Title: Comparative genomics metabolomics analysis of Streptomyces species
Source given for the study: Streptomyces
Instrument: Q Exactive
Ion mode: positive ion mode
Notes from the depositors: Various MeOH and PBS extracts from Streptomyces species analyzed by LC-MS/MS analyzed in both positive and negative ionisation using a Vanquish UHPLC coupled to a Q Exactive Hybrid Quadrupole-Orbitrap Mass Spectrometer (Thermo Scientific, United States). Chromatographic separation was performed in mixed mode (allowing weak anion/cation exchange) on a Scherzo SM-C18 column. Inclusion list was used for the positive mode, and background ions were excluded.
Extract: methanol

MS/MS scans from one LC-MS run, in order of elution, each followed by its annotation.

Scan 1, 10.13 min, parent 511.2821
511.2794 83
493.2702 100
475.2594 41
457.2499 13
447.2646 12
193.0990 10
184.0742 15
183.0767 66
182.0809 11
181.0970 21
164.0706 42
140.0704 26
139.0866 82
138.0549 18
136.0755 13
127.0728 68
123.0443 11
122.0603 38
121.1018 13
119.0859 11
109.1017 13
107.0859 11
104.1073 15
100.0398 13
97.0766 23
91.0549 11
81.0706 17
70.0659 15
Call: Ion C29H39N2O6+, likely [M+H]+ of C29H38N2O6; structure open.
Fragment ions: 511.2794 precursor | 493.2702 C29H37N2O5+ (loss of H2O) | 475.2594 C29H35N2O4+ (loss of 2 H2O) | 457.2499 C29H33N2O3+ (loss of 3 H2O) | 447.2646 C28H35N2O3+ (loss of CH2O2 + H2O) | 184.0742 C9H12O4+• | 183.0767 C8H11N2O3+ | 182.0809 C9H12NO3+ | 181.0970 C9H13N2O2+ | 164.0706 C9H10NO2+ | 140.0704 C7H10NO2+ | 139.0866 C7H11N2O+ | 138.0549 C7H8NO2+ | 136.0755 C8H10NO+ | 123.0443 C7H7O2+ | 122.0603 C7H8NO+ | 121.1018 C9H13+ | 119.0859 C9H11+ | 109.1017 C8H13+ | 107.0859 C8H11+ | 104.1073 C5H14NO+ | 100.0398 C4H6NO2+ | 97.0766 C5H9N2+ | 91.0549 C7H7+ | 81.0706 C6H9+ | 70.0659 C4H8N+

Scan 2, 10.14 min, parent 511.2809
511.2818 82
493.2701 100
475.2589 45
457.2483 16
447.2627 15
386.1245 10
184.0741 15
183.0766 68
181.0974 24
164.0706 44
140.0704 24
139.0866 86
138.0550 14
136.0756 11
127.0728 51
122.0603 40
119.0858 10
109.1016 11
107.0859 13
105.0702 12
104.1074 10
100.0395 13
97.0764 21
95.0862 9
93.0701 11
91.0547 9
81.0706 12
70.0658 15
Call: Composition C29H39N2O6+; not identified further.
Fragment ions: 511.2818 precursor | 493.2701 C29H37N2O5+ (loss of H2O) | 475.2589 C29H35N2O4+ (loss of 2 H2O) | 457.2483 C29H33N2O3+ (loss of 3 H2O) | 447.2627 C25H37NO6+• | 184.0741 C9H12O4+• | 183.0766 C8H11N2O3+ | 181.0974 C9H13N2O2+ | 164.0706 C9H10NO2+ | 140.0704 C7H10NO2+ | 139.0866 C7H11N2O+ | 138.0550 C7H8NO2+ | 136.0756 C8H10NO+ | 122.0603 C7H8NO+ | 119.0858 C9H11+ | 109.1016 C8H13+ | 107.0859 C8H11+ | 105.0702 C8H9+ | 104.1074 C5H14NO+ | 100.0395 C4H6NO2+ | 97.0764 C5H9N2+ | 95.0862 C7H11+ | 93.0701 C7H9+ | 91.0547 C7H7+ | 81.0706 C6H9+ | 70.0658 C4H8N+

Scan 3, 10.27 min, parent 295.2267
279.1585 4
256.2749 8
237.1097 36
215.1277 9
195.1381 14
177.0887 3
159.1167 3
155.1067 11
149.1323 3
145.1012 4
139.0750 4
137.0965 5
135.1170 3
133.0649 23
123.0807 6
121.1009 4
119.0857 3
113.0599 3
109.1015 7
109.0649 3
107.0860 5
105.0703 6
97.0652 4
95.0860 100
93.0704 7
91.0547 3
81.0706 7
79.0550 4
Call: Composition C18H31O3+; not identified further.
Fragment ions: 195.1381 C12H19O2+ (loss of C6H12O) | 155.1067 C9H15O2+ (loss of C9H16O) | 137.0965 C9H13O+ (loss of C9H18O2) | 133.0649 C9H9O+ (loss of C9H22O2) | 123.0807 C8H11O+ (loss of C10H20O2) | 121.1009 C9H13+ (loss of C9H18O3) | 109.1015 C8H13+ (loss of C10H18O3) | 107.0860 C8H11+ (loss of C10H20O3) | 105.0703 C8H9+ (loss of C10H22O3) | 95.0860 C7H11+ | 93.0704 C7H9+ | 81.0706 C6H9+ | 79.0550 C6H7+

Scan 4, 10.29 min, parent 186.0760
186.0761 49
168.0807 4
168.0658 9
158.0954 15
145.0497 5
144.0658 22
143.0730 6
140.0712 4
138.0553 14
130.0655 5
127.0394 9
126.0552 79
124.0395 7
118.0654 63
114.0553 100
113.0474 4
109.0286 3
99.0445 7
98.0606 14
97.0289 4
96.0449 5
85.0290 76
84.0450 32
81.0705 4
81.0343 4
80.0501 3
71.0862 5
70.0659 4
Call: Composition C8H12NO4+; not identified further.
Fragment ions: 186.0761 precursor | 168.0658 C8H10NO3+ (loss of H2O) | 145.0497 C6H9O4+ (loss of C2H3N) | 144.0658 C6H10NO3+ (loss of C2H2O) | 138.0553 C7H8NO2+ (loss of CH4O2) | 127.0394 C6H7O3+ (loss of C2H5NO) | 126.0552 C6H8NO2+ (loss of C2H4O2) | 124.0395 C6H6NO2+ (loss of C2H6O2) | 114.0553 C5H8NO2+ (loss of C3H4O2) | 99.0445 C5H7O2+ (loss of C3H5NO2) | 98.0606 C5H8NO+ (loss of C3H4O3) | 96.0449 C5H6NO+ (loss of C3H6O3) | 85.0290 C4H5O2+ (loss of C4H7NO2) | 84.0450 C4H6NO+ (loss of C4H6O3) | 71.0862 C5H11+ (loss of C3HNO4) | 70.0659 C4H8N+ (loss of C4H4O4)

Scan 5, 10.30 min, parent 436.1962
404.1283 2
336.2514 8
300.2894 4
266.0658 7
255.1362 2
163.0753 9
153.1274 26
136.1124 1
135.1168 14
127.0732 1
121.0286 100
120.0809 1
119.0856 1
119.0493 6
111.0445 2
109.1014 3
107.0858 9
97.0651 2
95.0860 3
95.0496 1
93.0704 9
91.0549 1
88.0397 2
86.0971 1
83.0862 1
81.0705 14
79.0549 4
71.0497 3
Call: Composition C22H30NO8+; not identified further.
Fragment ions: 266.0658 C12H12NO6+ (loss of C10H18O2) | 163.0753 C10H11O2+ | 153.1274 C10H17O+ | 135.1168 C10H15+ | 121.0286 C7H5O2+ | 119.0493 C8H7O+ | 107.0858 C8H11+ | 93.0704 C7H9+ | 81.0705 C6H9+

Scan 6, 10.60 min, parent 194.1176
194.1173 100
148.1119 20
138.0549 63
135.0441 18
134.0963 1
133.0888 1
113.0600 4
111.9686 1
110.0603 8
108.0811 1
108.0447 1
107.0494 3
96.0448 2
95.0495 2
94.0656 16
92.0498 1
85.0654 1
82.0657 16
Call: Ion C11H16NO2+, likely [M+H]+ of C11H15NO2; structure open.
Fragment ions: 194.1173 precursor | 148.1119 C10H14N+ (loss of CH2O2) | 138.0549 C7H8NO2+ (loss of C4H8) | 135.0441 C8H7O2+ (loss of C3H9N) | 113.0600 C6H9O2+ (loss of C5H7N) | 110.0603 C6H8NO+ (loss of C5H8O) | 94.0656 C6H8N+ (loss of C5H8O2) | 82.0657 C5H8N+ (loss of C6H8O2)

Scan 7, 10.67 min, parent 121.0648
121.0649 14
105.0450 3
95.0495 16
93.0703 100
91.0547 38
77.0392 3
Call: Composition C8H9O+; not identified further.
Fragment ions: 121.0649 precursor | 95.0495 C6H7O+ (loss of C2H2) | 93.0703 C7H9+ (loss of CO) | 91.0547 C7H7+ (loss of CH2O)

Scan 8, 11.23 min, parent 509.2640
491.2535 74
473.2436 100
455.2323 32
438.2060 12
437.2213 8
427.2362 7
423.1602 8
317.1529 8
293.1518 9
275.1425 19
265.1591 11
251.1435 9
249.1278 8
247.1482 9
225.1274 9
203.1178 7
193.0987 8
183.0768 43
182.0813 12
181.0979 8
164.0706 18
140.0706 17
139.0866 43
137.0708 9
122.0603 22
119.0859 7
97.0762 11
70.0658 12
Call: Ion C29H37N2O6+, likely [M+H]+ of C29H36N2O6; structure open.
Fragment ions: 491.2535 C29H35N2O5+ (loss of H2O) | 473.2436 C29H33N2O4+ (loss of 2 H2O) | 455.2323 C26H33NO6+• | 438.2060 C29H28NO3+ (loss of H9NO3) | 265.1591 C19H21O+ | 251.1435 C18H19O+ | 249.1278 C18H17O+ | 247.1482 C19H19+ | 225.1274 C16H17O+ | 203.1178 C12H15N2O+ | 183.0768 C8H11N2O3+ | 182.0813 C9H12NO3+ | 181.0979 C9H13N2O2+ | 164.0706 C9H10NO2+ | 140.0706 C7H10NO2+ | 139.0866 C7H11N2O+ | 137.0708 C7H9N2O+ | 122.0603 C7H8NO+ | 119.0859 C9H11+ | 97.0762 C5H9N2+ | 70.0658 C4H8N+

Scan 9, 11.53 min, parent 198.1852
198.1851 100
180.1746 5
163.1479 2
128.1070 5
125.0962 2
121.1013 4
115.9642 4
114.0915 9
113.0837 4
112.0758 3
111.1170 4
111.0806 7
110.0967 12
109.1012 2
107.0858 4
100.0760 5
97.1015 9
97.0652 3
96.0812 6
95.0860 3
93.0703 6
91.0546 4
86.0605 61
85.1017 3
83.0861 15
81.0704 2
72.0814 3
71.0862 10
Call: Ion C12H24NO+, likely [M+H]+ of C12H23NO; structure open.
Fragment ions: 198.1851 precursor | 180.1746 C12H22N+ (loss of H2O) | 128.1070 C7H14NO+ (loss of C5H10) | 121.1013 C9H13+ (loss of C3H11NO) | 114.0915 C6H12NO+ (loss of C6H12) | 112.0758 C6H10NO+ (loss of C6H14) | 111.1170 C8H15+ (loss of C4H9NO) | 111.0806 C7H11O+ (loss of C5H13N) | 110.0967 C7H12N+ (loss of C5H12O) | 107.0858 C8H11+ (loss of C4H13NO) | 100.0760 C5H10NO+ (loss of C7H14) | 97.1015 C7H13+ (loss of C5H11NO) | 97.0652 C6H9O+ (loss of C6H15N) | 96.0812 C6H10N+ (loss of C6H14O) | 95.0860 C7H11+ (loss of C5H13NO) | 93.0703 C7H9+ (loss of C5H15NO) | 91.0546 C7H7+ (loss of C5H17NO) | 86.0605 C4H8NO+ (loss of C8H16) | 85.1017 C6H13+ (loss of C6H11NO) | 83.0861 C6H11+ (loss of C6H13NO) | 72.0814 C4H10N+ (loss of C8H14O) | 71.0862 C5H11+ (loss of C7H13NO)

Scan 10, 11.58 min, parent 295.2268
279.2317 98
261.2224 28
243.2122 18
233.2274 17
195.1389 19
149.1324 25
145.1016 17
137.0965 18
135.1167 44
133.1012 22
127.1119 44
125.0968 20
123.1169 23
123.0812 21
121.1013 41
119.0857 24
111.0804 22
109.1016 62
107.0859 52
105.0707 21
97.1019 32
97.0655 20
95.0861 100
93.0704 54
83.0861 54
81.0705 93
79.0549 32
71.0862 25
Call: Composition C18H31O3+; not identified further.
Fragment ions: 233.2274 C17H29+ (loss of CH2O3) | 195.1389 C12H19O2+ (loss of C6H12O) | 149.1324 C11H17+ (loss of C7H14O3) | 145.1016 C11H13+ (loss of C7H18O3) | 137.0965 C9H13O+ (loss of C9H18O2) | 135.1167 C10H15+ (loss of C8H16O3) | 133.1012 C10H13+ (loss of C8H18O3) | 127.1119 C8H15O+ (loss of C10H16O2) | 125.0968 C8H13O+ (loss of C10H18O2) | 123.1169 C9H15+ (loss of C9H16O3) | 123.0812 C8H11O+ (loss of C10H20O2) | 121.1013 C9H13+ (loss of C9H18O3) | 119.0857 C9H11+ (loss of C9H20O3) | 111.0804 C7H11O+ (loss of C11H20O2) | 109.1016 C8H13+ (loss of C10H18O3) | 107.0859 C8H11+ (loss of C10H20O3) | 105.0707 C8H9+ (loss of C10H22O3) | 97.1019 C7H13+ (loss of C11H18O3) | 97.0655 C6H9O+ (loss of C12H22O2) | 95.0861 C7H11+ | 93.0704 C7H9+ | 83.0861 C6H11+ | 81.0705 C6H9+ | 79.0549 C6H7+ | 71.0862 C5H11+

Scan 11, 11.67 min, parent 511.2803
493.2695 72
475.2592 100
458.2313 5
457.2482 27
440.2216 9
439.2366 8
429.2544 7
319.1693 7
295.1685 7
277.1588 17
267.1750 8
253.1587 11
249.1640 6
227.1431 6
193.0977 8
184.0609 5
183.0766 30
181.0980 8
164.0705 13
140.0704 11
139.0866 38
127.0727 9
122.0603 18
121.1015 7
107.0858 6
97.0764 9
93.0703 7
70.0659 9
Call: Composition C29H39N2O6+; not identified further.
Fragment ions: 493.2695 C29H37N2O5+ (loss of H2O) | 475.2592 C29H35N2O4+ (loss of 2 H2O) | 457.2482 C29H33N2O3+ (loss of 3 H2O) | 440.2216 C29H30NO3+ (loss of H9NO3) | 429.2544 C28H33N2O2+ (loss of CH6O4) | 319.1693 C22H23O2+ (loss of C7H16N2O4) | 277.1588 C20H21O+ | 267.1750 C19H23O+ | 253.1587 C18H21O+ | 249.1640 C19H21+ | 227.1431 C16H19O+ | 193.0977 C10H13N2O2+ | 184.0609 C8H10NO4+ | 183.0766 C8H11N2O3+ | 181.0980 C9H13N2O2+ | 164.0705 C9H10NO2+ | 140.0704 C7H10NO2+ | 139.0866 C7H11N2O+ | 122.0603 C7H8NO+ | 121.1015 C9H13+ | 107.0858 C8H11+ | 97.0764 C5H9N2+ | 93.0703 C7H9+ | 70.0659 C4H8N+

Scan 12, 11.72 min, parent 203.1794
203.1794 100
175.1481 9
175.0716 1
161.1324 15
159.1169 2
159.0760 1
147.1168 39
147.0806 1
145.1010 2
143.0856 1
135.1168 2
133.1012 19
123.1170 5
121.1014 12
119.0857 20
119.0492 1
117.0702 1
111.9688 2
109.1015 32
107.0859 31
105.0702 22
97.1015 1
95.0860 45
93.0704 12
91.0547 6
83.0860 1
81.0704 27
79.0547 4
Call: Composition C15H23+; not identified further.
Fragment ions: 203.1794 precursor | 175.1481 C13H19+ (loss of C2H4) | 161.1324 C12H17+ (loss of C3H6) | 159.1169 C12H15+ (loss of C3H8) | 147.1168 C11H15+ (loss of C4H8) | 135.1168 C10H15+ (loss of C5H8) | 133.1012 C10H13+ (loss of C5H10) | 123.1170 C9H15+ (loss of C6H8) | 121.1014 C9H13+ (loss of C6H10) | 119.0857 C9H11+ (loss of C6H12) | 109.1015 C8H13+ (loss of C7H10) | 107.0859 C8H11+ (loss of C7H12) | 105.0702 C8H9+ (loss of C7H14) | 95.0860 C7H11+ (loss of C8H12) | 93.0704 C7H9+ (loss of C8H14) | 91.0547 C7H7+ (loss of C8H16) | 81.0704 C6H9+ (loss of C9H14) | 79.0547 C6H7+ (loss of C9H16)

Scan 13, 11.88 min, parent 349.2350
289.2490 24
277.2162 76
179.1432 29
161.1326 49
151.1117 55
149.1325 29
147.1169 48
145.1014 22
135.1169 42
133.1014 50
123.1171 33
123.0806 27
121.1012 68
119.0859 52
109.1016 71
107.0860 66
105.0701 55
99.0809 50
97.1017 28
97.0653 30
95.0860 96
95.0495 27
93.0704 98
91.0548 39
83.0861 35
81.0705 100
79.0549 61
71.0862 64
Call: Composition C19H34NaO4+; not identified further. This ion alone may not settle the call.
Fragment ions: 277.2162 C18H29O2+ (loss of CH5NaO2) | 179.1432 C12H19O+ (loss of C7H15NaO3) | 161.1326 C12H17+ (loss of C7H17NaO4) | 151.1117 C10H15O+ (loss of C9H19NaO3) | 149.1325 C11H17+ | 147.1169 C11H15+ | 145.1014 C11H13+ | 135.1169 C10H15+ | 133.1014 C10H13+ | 123.1171 C9H15+ | 123.0806 C8H11O+ | 121.1012 C9H13+ | 119.0859 C9H11+ | 109.1016 C8H13+ | 107.0860 C8H11+ | 105.0701 C8H9+ | 99.0809 C6H11O+ | 97.1017 C7H13+ | 97.0653 C6H9O+ | 95.0860 C7H11+ | 95.0495 C6H7O+ | 93.0704 C7H9+ | 91.0548 C7H7+ | 83.0861 C6H11+ | 81.0705 C6H9+ | 79.0549 C6H7+ | 71.0862 C5H11+

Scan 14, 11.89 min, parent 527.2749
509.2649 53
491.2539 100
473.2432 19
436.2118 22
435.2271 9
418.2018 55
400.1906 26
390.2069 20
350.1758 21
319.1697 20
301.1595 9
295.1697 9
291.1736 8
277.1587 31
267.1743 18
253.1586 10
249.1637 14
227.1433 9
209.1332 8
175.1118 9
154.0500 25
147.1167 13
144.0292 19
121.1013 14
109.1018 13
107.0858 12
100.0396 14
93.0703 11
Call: Ion C29H39N2O7+, likely [M+H]+ of C29H38N2O7; structure open.
Candidates for C29H38N2O7 [M+H]+, with the chance of each: 10-epi-hydroxymaltophilin, CCC1CC2CC3C4CC=CC(=O)NCCC(O)C5NC(=O)C(=C(O)C=CC4CC(=O)C3C2(O)C1C)C5=O, p=0.18 | none of these, p=0.82
Fragment ions: 509.2649 C29H37N2O6+ (loss of H2O) | 491.2539 C29H35N2O5+ (loss of 2 H2O) | 473.2432 C29H33N2O4+ (loss of 3 H2O) | 436.2118 C26H30NO5+ (loss of C3H9NO2) | 418.2018 C26H28NO4+ (loss of C3H11NO3) | 400.1906 C26H26NO3+ (loss of C3H13NO4) | 390.2069 C25H28NO3+ (loss of C4H11NO4) | 350.1758 C22H24NO3+ (loss of C7H15NO4) | 319.1697 C22H23O2+ | 301.1595 C22H21O+ | 295.1697 C20H23O2+ | 277.1587 C20H21O+ | 267.1743 C19H23O+ | 253.1586 C18H21O+ | 249.1637 C19H21+ | 227.1433 C16H19O+ | 209.1332 C16H17+ | 175.1118 C12H15O+ | 154.0500 C7H8NO3+ | 147.1167 C11H15+ | 144.0292 C5H6NO4+ | 121.1013 C9H13+ | 109.1018 C8H13+ | 107.0858 C8H11+ | 100.0396 C4H6NO2+ | 93.0703 C7H9+

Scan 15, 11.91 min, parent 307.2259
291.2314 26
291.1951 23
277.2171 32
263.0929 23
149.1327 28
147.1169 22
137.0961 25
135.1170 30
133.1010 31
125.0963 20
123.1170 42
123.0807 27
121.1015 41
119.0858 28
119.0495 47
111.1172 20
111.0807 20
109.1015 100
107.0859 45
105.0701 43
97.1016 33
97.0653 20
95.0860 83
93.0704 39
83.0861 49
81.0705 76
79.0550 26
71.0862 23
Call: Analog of FA 18:4; mass difference +30.0106, +CH2O. That gives C19H30O3 ([M+H]+). The scaffold is a hypothesis.
Fragment ions: 277.2171 C18H29O2+ (loss of CH2O) | 149.1327 C11H17+ (loss of C8H14O3) | 147.1169 C11H15+ (loss of C8H16O3) | 137.0961 C9H13O+ (loss of C10H18O2) | 135.1170 C10H15+ (loss of C9H16O3) | 133.1010 C10H13+ (loss of C9H18O3) | 125.0963 C8H13O+ (loss of C11H18O2) | 123.1170 C9H15+ (loss of C10H16O3) | 123.0807 C8H11O+ (loss of C11H20O2) | 121.1015 C9H13+ (loss of C10H18O3) | 119.0858 C9H11+ (loss of C10H20O3) | 111.0807 C7H11O+ (loss of C12H20O2) | 109.1015 C8H13+ (loss of C11H18O3) | 107.0859 C8H11+ | 105.0701 C8H9+ | 97.1016 C7H13+ | 97.0653 C6H9O+ | 95.0860 C7H11+ | 93.0704 C7H9+ | 83.0861 C6H11+ | 81.0705 C6H9+ | 79.0550 C6H7+ | 71.0862 C5H11+

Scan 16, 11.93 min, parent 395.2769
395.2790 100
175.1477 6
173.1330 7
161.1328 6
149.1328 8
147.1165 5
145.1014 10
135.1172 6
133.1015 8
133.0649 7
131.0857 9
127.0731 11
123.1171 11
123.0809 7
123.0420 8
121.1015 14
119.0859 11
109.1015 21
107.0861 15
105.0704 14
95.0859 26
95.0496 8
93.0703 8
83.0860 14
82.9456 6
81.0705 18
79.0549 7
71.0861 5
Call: Composition C19H35N6O3+; not identified further. This ion alone may not settle the call.
Fragment ions: 395.2790 precursor | 175.1477 C13H19+ | 173.1330 C13H17+ | 161.1328 C12H17+ | 149.1328 C11H17+ | 147.1165 C11H15+ | 145.1014 C11H13+ | 135.1172 C10H15+ | 133.1015 C10H13+ | 133.0649 C9H9O+ | 131.0857 C10H11+ | 123.1171 C9H15+ | 123.0809 C8H11O+ | 121.1015 C9H13+ | 119.0859 C9H11+ | 109.1015 C8H13+ | 107.0861 C8H11+ | 105.0704 C8H9+ | 95.0859 C7H11+ | 95.0496 C6H7O+ | 93.0703 C7H9+ | 83.0860 C6H11+ | 81.0705 C6H9+ | 79.0549 C6H7+ | 71.0861 C5H11+

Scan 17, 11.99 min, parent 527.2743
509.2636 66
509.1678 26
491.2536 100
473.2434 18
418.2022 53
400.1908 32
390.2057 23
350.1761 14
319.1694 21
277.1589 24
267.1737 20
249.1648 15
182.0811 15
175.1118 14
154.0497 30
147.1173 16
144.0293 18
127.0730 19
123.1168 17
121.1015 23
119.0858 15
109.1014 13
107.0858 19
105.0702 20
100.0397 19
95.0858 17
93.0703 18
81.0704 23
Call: Ion C29H39N2O7+, likely [M+H]+ of C29H38N2O7; structure open.
Candidates for C29H38N2O7 [M+H]+, with the chance of each: 10-epi-hydroxymaltophilin, CCC1CC2CC3C4CC=CC(=O)NCCC(O)C5NC(=O)C(=C(O)C=CC4CC(=O)C3C2(O)C1C)C5=O, p=0.18 | none of these, p=0.82
Fragment ions: 491.2536 C29H35N2O5+ (loss of 2 H2O) | 473.2434 C29H33N2O4+ (loss of 3 H2O) | 418.2022 C26H28NO4+ (loss of C3H11NO3) | 400.1908 C26H26NO3+ (loss of C3H13NO4) | 390.2057 C22H30O6+• | 350.1761 C22H24NO3+ (loss of C7H15NO4) | 319.1694 C22H23O2+ | 277.1589 C20H21O+ | 249.1648 C19H21+ | 182.0811 C9H12NO3+ | 175.1118 C12H15O+ | 154.0497 C7H8NO3+ | 147.1173 C11H15+ | 144.0293 C5H6NO4+ | 123.1168 C9H15+ | 121.1015 C9H13+ | 119.0858 C9H11+ | 109.1014 C8H13+ | 107.0858 C8H11+ | 105.0702 C8H9+ | 100.0397 C4H6NO2+ | 95.0858 C7H11+ | 93.0703 C7H9+ | 81.0704 C6H9+

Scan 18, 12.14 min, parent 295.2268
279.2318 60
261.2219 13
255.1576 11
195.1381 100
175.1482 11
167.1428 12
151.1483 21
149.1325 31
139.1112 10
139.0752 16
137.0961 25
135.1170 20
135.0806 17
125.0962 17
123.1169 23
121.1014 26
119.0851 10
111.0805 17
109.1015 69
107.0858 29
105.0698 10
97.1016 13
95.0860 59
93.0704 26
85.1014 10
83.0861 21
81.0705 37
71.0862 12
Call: Composition C18H31O3+; not identified further.
Fragment ions: 195.1381 C12H19O2+ (loss of C6H12O) | 175.1482 C13H19+ (loss of C5H12O3) | 167.1428 C11H19O+ (loss of C7H12O2) | 151.1483 C11H19+ (loss of C7H12O3) | 149.1325 C11H17+ (loss of C7H14O3) | 139.1112 C9H15O+ (loss of C9H16O2) | 139.0752 C8H11O2+ (loss of C10H20O) | 137.0961 C9H13O+ (loss of C9H18O2) | 135.1170 C10H15+ (loss of C8H16O3) | 135.0806 C9H11O+ (loss of C9H20O2) | 125.0962 C8H13O+ (loss of C10H18O2) | 123.1169 C9H15+ (loss of C9H16O3) | 121.1014 C9H13+ (loss of C9H18O3) | 119.0851 C9H11+ (loss of C9H20O3) | 111.0805 C7H11O+ (loss of C11H20O2) | 109.1015 C8H13+ (loss of C10H18O3) | 107.0858 C8H11+ (loss of C10H20O3) | 105.0698 C8H9+ (loss of C10H22O3) | 97.1016 C7H13+ (loss of C11H18O3) | 95.0860 C7H11+ | 93.0704 C7H9+ | 85.1014 C6H13+ | 83.0861 C6H11+ | 81.0705 C6H9+ | 71.0862 C5H11+

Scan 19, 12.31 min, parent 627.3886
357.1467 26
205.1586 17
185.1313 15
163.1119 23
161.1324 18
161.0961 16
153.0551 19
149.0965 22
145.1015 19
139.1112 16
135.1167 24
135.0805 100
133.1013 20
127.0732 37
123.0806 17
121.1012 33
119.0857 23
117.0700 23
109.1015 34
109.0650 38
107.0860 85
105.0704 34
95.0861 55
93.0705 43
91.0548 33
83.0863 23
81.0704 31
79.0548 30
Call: Level 4: C37H54O8 | [M+H]+.
Fragment ions: 205.1586 C14H21O+ | 163.1119 C11H15O+ | 161.1324 C12H17+ | 161.0961 C11H13O+ | 153.0551 C8H9O3+ | 149.0965 C10H13O+ | 145.1015 C11H13+ | 139.1112 C9H15O+ | 135.1167 C10H15+ | 135.0805 C9H11O+ | 133.1013 C10H13+ | 123.0806 C8H11O+ | 121.1012 C9H13+ | 119.0857 C9H11+ | 117.0700 C9H9+ | 109.1015 C8H13+ | 109.0650 C7H9O+ | 107.0860 C8H11+ | 105.0704 C8H9+ | 95.0861 C7H11+ | 93.0705 C7H9+ | 91.0548 C7H7+ | 83.0863 C6H11+ | 81.0704 C6H9+ | 79.0548 C6H7+

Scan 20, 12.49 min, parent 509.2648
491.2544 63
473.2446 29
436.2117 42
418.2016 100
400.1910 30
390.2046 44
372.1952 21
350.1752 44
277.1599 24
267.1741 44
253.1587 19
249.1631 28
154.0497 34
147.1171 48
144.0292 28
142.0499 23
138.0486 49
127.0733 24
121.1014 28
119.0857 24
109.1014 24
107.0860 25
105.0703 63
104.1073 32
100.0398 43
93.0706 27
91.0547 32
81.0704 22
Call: Composition C29H37N2O6+; not identified further.
Fragment ions: 491.2544 C29H35N2O5+ (loss of H2O) | 473.2446 C29H33N2O4+ (loss of 2 H2O) | 436.2117 C26H30NO5+ (loss of C3H7NO) | 418.2016 C26H28NO4+ (loss of C3H9NO2) | 400.1910 C26H26NO3+ (loss of C3H11NO3) | 390.2046 C22H30O6+• | 372.1952 C22H28O5+• | 350.1752 C22H24NO3+ (loss of C7H13NO3) | 277.1599 C20H21O+ | 267.1741 C19H23O+ | 253.1587 C18H21O+ | 154.0497 C7H8NO3+ | 147.1171 C11H15+ | 144.0292 C5H6NO4+ | 142.0499 C6H8NO3+ | 121.1014 C9H13+ | 119.0857 C9H11+ | 109.1014 C8H13+ | 107.0860 C8H11+ | 105.0703 C8H9+ | 104.1073 C5H14NO+ | 100.0398 C4H6NO2+ | 93.0706 C7H9+ | 91.0547 C7H7+ | 81.0704 C6H9+

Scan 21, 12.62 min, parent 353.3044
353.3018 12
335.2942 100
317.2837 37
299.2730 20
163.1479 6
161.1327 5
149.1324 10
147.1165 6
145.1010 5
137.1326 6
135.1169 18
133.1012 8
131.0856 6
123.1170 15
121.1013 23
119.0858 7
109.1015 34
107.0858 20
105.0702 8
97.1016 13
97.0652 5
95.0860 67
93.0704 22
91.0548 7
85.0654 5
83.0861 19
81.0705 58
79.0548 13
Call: Composition C22H41O3+; not identified further.
Fragment ions: 353.3018 precursor | 335.2942 C22H39O2+ (loss of H2O) | 317.2837 C22H37O+ (loss of 2 H2O) | 299.2730 C22H35+ (loss of 3 H2O) | 163.1479 C12H19+ (loss of C10H22O3) | 161.1327 C12H17+ (loss of C10H24O3) | 149.1324 C11H17+ | 147.1165 C11H15+ | 145.1010 C11H13+ | 137.1326 C10H17+ | 135.1169 C10H15+ | 133.1012 C10H13+ | 131.0856 C10H11+ | 123.1170 C9H15+ | 121.1013 C9H13+ | 119.0858 C9H11+ | 109.1015 C8H13+ | 107.0858 C8H11+ | 105.0702 C8H9+ | 97.1016 C7H13+ | 97.0652 C6H9O+ | 95.0860 C7H11+ | 93.0704 C7H9+ | 91.0548 C7H7+ | 85.0654 C5H9O+ | 83.0861 C6H11+ | 81.0705 C6H9+ | 79.0548 C6H7+

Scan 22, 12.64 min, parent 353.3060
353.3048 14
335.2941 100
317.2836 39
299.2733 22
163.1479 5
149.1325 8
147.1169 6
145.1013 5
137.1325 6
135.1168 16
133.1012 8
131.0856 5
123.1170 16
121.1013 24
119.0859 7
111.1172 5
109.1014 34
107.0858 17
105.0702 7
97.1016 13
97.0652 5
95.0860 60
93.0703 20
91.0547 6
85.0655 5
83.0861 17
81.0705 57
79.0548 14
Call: Composition C22H41O3+; not identified further.
Fragment ions: 353.3048 precursor | 335.2941 C22H39O2+ (loss of H2O) | 317.2836 C22H37O+ (loss of 2 H2O) | 299.2733 C22H35+ (loss of 3 H2O) | 163.1479 C12H19+ (loss of C10H22O3) | 149.1325 C11H17+ | 147.1169 C11H15+ | 145.1013 C11H13+ | 137.1325 C10H17+ | 135.1168 C10H15+ | 133.1012 C10H13+ | 131.0856 C10H11+ | 123.1170 C9H15+ | 121.1013 C9H13+ | 119.0859 C9H11+ | 111.1172 C8H15+ | 109.1014 C8H13+ | 107.0858 C8H11+ | 105.0702 C8H9+ | 97.1016 C7H13+ | 97.0652 C6H9O+ | 95.0860 C7H11+ | 93.0703 C7H9+ | 91.0547 C7H7+ | 85.0655 C5H9O+ | 83.0861 C6H11+ | 81.0705 C6H9+ | 79.0548 C6H7+
